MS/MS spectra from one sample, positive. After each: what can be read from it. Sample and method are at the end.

dict(id="F1", precursor_mz=378.1708, charge_state="1+", ions=[(70.066, 1, "C4H8N+"), (118.151, 1), (144.859, 1), (160.963, 1), (217.999, 1), (281.118, 4, "C18H17O3+ (C5H7NO lost)"), (288.348, 1), (291.126, 1), (303.126, 2), (306.118, 2), (320.129, 13, "C20H18NO3+ (C3H6O lost)"), (321.136, 5), (334.143, 4, "C21H20NO3+ (C2H4O lost)"), (360.160, 11, "C23H22NO3+ (H2O lost)"), (362.138, 3, "C22H20NO4+ (CH4 lost)"), (363.146, 2), (376.154, 3), (378.171, 100, "C23H24NO4+ (precursor)")])
Annotation: Ion C23H24NO4+, likely [M+H]+ of C23H23NO4; structure open. Estimated probability 0.85. Observed at 3.2 min.

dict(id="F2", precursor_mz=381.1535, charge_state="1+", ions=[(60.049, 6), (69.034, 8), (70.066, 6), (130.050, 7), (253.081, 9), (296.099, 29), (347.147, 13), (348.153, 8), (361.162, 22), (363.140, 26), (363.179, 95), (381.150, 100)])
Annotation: Unknown. Observed at 3.1 min.

dict(id="F3", precursor_mz=299.0922, charge_state="1+", ions=[(52.927, 4), (227.070, 18, "C14H11O3+ (C3H4O2 lost)"), (256.072, 9), (271.097, 47, "C16H15O4+ (CO lost)"), (299.091, 100, "C17H15O5+ (precursor)")])
Annotation: The ion is C17H15O5+. Estimated probability 0.91. Observed at 3.2 min.

dict(id="F4", precursor_mz=394.1662, charge_state="1+", ions=[(59.974, 6), (70.066, 50, "C4H8N+"), (139.851, 5), (180.117, 5), (281.118, 12, "C18H17O3+"), (288.325, 6), (332.128, 10, "C21H18NO3+ (C2H6O2 lost)"), (360.122, 8, "C22H18NO4+ (CH6O lost)"), (376.155, 32, "C23H22NO4+ (H2O lost)"), (394.163, 100, "C23H24NO5+ (precursor)")])
Annotation: Ion C23H24NO5+, likely [M+H]+ of C23H23NO5; structure open. Estimated probability 0.83. Observed at 3.1 min.

dict(id="F5", precursor_mz=378.1710, charge_state="1+", ions=[(81.894, 1), (182.888, 1), (201.186, 1), (240.075, 1), (262.157, 1), (281.089, 1), (281.117, 6, "C18H17O3+ (C5H7NO lost)"), (291.126, 2), (306.114, 2, "C19H16NO3+ (C4H8O lost)"), (320.128, 14, "C20H18NO3+ (C3H6O lost)"), (321.136, 5), (334.144, 4, "C21H20NO3+ (C2H4O lost)"), (344.128, 3, "C22H18NO3+ (CH6O lost)"), (345.135, 2), (360.160, 11, "C23H22NO3+ (H2O lost)"), (362.137, 4, "C22H20NO4+ (CH4 lost)"), (376.154, 6), (378.170, 100, "C23H24NO4+ (precursor)")])
Annotation: The ion is C23H24NO4+. Estimated probability 0.98. Observed at 3.2 min.

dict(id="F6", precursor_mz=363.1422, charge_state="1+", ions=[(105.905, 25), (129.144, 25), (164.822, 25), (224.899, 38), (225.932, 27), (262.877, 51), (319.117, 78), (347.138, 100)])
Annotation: No confident match or formula. Observed at 3.2 min.

dict(id="F7", precursor_mz=299.0918, charge_state="1+", ions=[(225.055, 3, "C14H9O3+ (C3H6O2 lost)"), (227.071, 13, "C14H11O3+ (C3H4O2 lost)"), (240.079, 8), (241.050, 3, "C14H9O4+ (C3H6O lost)"), (249.244, 2), (255.064, 3, "C15H11O4+ (C2H4O lost)"), (256.072, 11), (269.046, 2), (271.097, 39, "C16H15O4+ (CO lost)"), (299.092, 100, "C17H15O5+ (precursor)")])
Annotation: Ion C17H15O5+, likely [M+H]+ of C17H14O5; structure open. Estimated probability 0.80. Observed at 3.1 min.

dict(id="F8", precursor_mz=299.0919, charge_state="1+", ions=[(64.982, 2), (225.055, 3, "C14H9O3+ (C3H6O2 lost)"), (227.070, 13, "C14H11O3+ (C3H4O2 lost)"), (240.079, 6), (255.066, 4, "C15H11O4+ (C2H4O lost)"), (255.204, 3), (256.073, 12), (271.097, 39, "C16H15O4+ (CO lost)"), (276.901, 2), (284.067, 4), (299.092, 100, "C17H15O5+ (precursor)")])
Annotation: Ion C17H15O5+, likely [M+H]+ of C17H14O5; structure open. Estimated probability 0.79. Observed at 3.2 min.

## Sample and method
Mass spectrometer: LTQ Orbitrap
Preparation in this study: Pure compounds analysed on an LTQ Orbitrap in positive ionisation mode.
Material: pure plant-derived natural compound
Method: LTQ Orbitrap, positive mode
Run type: standard
Dataset: MSMS-Chooser-[PF021361-STds]
Keywords: Natural Products, Plant isolated compounds, Pure compounds
